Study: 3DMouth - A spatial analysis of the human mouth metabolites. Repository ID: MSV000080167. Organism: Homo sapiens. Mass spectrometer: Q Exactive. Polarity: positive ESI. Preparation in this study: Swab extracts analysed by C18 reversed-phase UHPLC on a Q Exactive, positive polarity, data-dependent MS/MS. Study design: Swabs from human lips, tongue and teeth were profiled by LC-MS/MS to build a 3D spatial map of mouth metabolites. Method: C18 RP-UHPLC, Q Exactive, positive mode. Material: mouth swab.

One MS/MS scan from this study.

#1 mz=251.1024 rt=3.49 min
# large [> 20 %]
251.102 [precursor]	193.061 [C9H9N2O3+]	175.050 [C9H7N2O2+]	103.076 [C5H11O2+]	89.060 [C4H9O2+]
# medium [5–20 %]
149.071 [C8H9N2O+]	121.076 [C7H9N2+]	133.086	207.113 [C11H15N2O2+]	147.055 [C8H7N2O+]	163.123 [C10H15N2+]	189.102 [C11H13N2O+]	194.064	147.101	106.065 [C7H8N+]	176.054	187.087 [C11H11N2O+]	233.092 [C12H13N2O3+]
# small [≤ 5 %]
161.107 [C10H13N2+]	124.076 [C7H10NO+]	215.081 [C12H11N2O2+]	150.055
Which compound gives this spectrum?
Ion formula C12H15N2O4+; adduct and structure open. Estimated probability 1.00.
